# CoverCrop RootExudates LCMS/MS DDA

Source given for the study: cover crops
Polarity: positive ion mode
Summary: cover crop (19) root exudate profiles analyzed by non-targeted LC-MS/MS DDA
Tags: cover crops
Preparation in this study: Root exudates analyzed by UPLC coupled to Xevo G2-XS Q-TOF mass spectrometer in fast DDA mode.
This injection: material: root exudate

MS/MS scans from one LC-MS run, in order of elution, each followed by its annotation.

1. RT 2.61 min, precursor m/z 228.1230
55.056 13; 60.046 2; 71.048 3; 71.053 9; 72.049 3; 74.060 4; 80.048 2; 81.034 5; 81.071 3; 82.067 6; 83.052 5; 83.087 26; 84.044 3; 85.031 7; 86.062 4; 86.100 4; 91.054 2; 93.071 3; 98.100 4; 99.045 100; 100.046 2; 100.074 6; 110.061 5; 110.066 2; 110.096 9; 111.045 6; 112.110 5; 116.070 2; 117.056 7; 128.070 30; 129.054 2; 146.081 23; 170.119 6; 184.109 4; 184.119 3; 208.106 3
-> Ion formula C11H18NO4+; adduct and structure open. Estimated probability 0.99.

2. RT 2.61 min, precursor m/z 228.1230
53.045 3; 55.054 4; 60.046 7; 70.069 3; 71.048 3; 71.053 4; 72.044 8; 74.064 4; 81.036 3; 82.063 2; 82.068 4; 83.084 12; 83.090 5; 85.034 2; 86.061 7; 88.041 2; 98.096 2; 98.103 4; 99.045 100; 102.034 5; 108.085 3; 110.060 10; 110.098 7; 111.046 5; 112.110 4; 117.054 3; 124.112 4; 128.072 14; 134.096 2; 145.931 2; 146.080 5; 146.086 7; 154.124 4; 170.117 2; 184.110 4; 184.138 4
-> Ion formula C11H18NO4+; adduct and structure open. Estimated probability 0.99.

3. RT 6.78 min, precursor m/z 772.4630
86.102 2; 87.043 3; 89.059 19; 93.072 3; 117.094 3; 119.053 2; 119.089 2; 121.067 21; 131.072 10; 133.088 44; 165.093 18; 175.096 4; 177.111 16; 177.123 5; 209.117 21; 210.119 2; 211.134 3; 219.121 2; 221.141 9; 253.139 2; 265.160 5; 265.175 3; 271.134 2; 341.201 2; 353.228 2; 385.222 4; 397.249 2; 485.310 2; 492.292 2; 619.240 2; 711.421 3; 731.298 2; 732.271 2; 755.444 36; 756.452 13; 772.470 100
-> Ion formula C36H70NO16+; adduct and structure open. Class: Phenol ethers. Estimated probability 0.98.

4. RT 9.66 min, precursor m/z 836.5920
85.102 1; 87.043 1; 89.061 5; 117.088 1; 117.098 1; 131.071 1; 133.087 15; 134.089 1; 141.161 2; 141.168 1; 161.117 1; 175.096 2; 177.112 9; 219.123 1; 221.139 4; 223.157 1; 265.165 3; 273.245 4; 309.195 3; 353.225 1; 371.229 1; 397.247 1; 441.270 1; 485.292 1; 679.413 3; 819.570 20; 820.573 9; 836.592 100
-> Ion C40H86NO16+, likely [M+NH4]+ of C40H82O16; structure open. Estimated probability 0.96.
Chance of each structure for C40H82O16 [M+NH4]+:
0.48 CCCCCCCCCCOCCOCCOCCOCCOCCOCCOCCOCCOCCOCCOCCOCCOCCOCCOCCO
0.52 not listed

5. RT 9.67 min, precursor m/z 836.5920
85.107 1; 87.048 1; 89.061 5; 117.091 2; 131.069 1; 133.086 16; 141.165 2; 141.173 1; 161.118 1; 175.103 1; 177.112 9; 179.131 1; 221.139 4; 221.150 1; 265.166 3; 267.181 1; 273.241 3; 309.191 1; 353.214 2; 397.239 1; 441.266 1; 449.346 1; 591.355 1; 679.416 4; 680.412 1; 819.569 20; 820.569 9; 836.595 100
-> Ion formula C40H86NO16+; adduct and structure open. Class: Organooxygen compounds. Estimated probability 0.95.

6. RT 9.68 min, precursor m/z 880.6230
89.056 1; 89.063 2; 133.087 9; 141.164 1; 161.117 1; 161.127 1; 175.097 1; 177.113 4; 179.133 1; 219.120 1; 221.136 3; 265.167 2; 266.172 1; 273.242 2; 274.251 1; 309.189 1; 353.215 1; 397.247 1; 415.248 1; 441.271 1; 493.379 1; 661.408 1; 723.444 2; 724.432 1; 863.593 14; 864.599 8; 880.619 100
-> Ion C42H90NO17+, likely [M+NH4]+ of C42H86O17; structure open. Class: Organooxygen compounds. Estimated probability 0.94.
Chance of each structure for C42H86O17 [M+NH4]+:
0.35 CCCCCCCCCCOCCOCCOCCOCCOCCOCCOCCOCCOCCOCCOCCOCCOCCOCCOCCOCCO
0.65 not listed

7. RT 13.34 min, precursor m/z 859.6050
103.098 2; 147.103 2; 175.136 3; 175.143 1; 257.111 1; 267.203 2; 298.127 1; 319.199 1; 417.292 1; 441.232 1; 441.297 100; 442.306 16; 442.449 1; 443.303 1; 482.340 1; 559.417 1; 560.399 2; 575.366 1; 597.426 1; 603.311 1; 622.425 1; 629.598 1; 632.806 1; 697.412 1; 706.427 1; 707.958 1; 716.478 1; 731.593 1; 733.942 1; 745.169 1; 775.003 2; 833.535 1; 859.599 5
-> Ion formula C52H84NaO8+; adduct and structure open. Class: Benzene and substituted derivatives. Estimated probability 0.99.

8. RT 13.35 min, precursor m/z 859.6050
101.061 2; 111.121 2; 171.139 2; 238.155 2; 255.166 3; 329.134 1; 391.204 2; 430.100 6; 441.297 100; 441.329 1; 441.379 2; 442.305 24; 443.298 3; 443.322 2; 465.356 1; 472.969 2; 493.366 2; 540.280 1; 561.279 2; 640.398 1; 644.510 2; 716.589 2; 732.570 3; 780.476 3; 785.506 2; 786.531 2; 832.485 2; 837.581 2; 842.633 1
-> Ion formula C52H84NaO8+; adduct and structure open. Class: Benzene and substituted derivatives. Estimated probability 0.99.
